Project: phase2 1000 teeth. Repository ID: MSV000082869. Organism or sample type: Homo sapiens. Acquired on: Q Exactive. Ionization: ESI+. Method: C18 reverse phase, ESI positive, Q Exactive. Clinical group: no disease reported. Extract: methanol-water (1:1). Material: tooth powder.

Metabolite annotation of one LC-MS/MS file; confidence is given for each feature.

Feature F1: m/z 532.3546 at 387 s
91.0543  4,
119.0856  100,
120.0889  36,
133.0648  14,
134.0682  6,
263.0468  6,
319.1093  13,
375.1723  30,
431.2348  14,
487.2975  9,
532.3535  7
Not annotated.

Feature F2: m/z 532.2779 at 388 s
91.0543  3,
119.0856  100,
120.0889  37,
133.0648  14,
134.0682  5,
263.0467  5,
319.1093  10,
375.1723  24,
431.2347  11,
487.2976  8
No confident match or formula.

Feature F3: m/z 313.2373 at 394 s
81.0337  3,
81.0701  4 "C6H9+",
83.0856  4,
95.0855  5 "C7H11+",
97.1014  4,
99.0441  49 "C5H7O2+",
109.1013  4,
127.0390  100 "C6H7O3+",
145.0496  12 "C6H9O4+",
183.1018  18 "C10H15O3+"
Ion C18H33O4+, likely [M+H]+ of C18H32O4; structure open. Class: Fatty Acyls.

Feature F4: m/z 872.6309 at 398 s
81.0701  3,
89.0598  22 "C4H9O2+",
97.1012  3,
133.0860  14 "C6H13O3+",
177.1125  4,
309.2787  100 "C20H37O2+",
353.3071  4
Ion C44H90NO15+, likely [M+NH4]+ of C44H86O15; structure open.
Chance of each structure for C44H86O15 [M+NH4]+: CCCCCCCCC=CCCCCCCCC(=O)OCCOCCOCCOCCOCCOCCOCCOCCOCCOCCOCCOCCOCCO (in silico): 0.20; not listed: 0.80

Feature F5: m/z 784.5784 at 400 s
89.0598  16 "C4H9O2+",
133.0860  11 "C6H13O3+",
309.2785  100 "C20H37O2+"
Ion C40H82NO13+, likely [M+NH4]+ of C40H78O13; structure open.
Chance of each structure for C40H78O13 [M+NH4]+: CCCCCCCCC=CCCCCCCCC(=O)OCCOCCOCCOCCOCCOCCOCCOCCOCCOCCOCCO (in silico): 0.20; not listed: 0.80

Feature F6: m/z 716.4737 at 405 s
83.0494  16 "C5H7O+",
107.0491  20 "C7H7O+",
149.0597  11 "C9H9O2+",
163.1117  22 "C11H15O+",
203.0916  3,
219.1745  17 "C15H23O+",
309.1328  100 "C16H21O6+",
365.1958  55 "C20H29O6+",
415.1749  25 "C23H27O7+",
457.1856  43,
471.2380  8 "C27H35O7+",
475.1980  27 "C25H31O9+",
513.2501  16,
527.2979  9,
531.2562  7,
569.3124  16
Ion C41H66NO9+, likely [M+NH4]+ of C41H62O9; structure open.
Chance of each structure for C41H62O9 [M+NH4]+: CC(=O)OCC(CO)(COC(=O)CCc1cc(C(C)(C)C)c(O)c(C(C)(C)C)c1)COC(=O)CCc1cc(C(C)(C)C)c(O)c(C(C)(C)C)c1 (in silico): 0.18; not listed: 0.82

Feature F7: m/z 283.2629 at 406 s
81.0700  79 "C6H9+",
83.0857  100 "C6H11+",
85.1013  53 "C6H13+",
93.0699  47 "C7H9+",
95.0856  87 "C7H11+",
97.0648  40 "C6H9O+",
97.1012  86 "C7H13+",
107.0855  56 "C8H11+",
109.1013  50 "C8H13+",
111.0807  29 "C7H11O+",
111.1169  35 "C8H15+",
121.1012  74 "C9H13+",
123.1169  24 "C9H15+",
125.0961  35 "C8H13O+",
135.1169  81 "C10H15+",
139.1117  46 "C9H15O+",
149.1326  73 "C11H17+",
153.1277  32 "C10H17O+",
163.1483  50,
177.1640  41,
247.2422  86 "C18H31+",
265.2524  43 "C18H33O+"
Composition C18H35O2+; not identified further.

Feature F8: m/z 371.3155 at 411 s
81.0702  11 "C6H9+",
83.0858  15 "C6H11+",
95.0856  16 "C7H11+",
97.1013  12 "C7H13+",
107.0856  6 "C8H11+",
109.1011  11 "C8H13+",
111.1170  6 "C8H15+",
121.1013  12 "C9H13+",
135.1169  13 "C10H15+",
139.9068  9,
149.1328  6 "C11H17+",
154.0778  85,
196.9346  8,
198.9349  12,
214.9453  13,
216.9454  22,
247.2422  7,
265.2527  8 "C18H33O+",
274.9655  8,
274.9818  7,
276.9821  16,
309.2787  100 "C20H37O2+"
Ion C22H43O4+, likely [M+H]+ of C22H42O4; structure open.
Chance of each structure for C22H42O4 [M+H]+: 2-(2-hydroxyethoxy)ethyl (Z)-octadec-9-enoate, CCCCCCCCC=CCCCCCCCC(=O)OCCOCCO: 0.46; not listed: 0.54
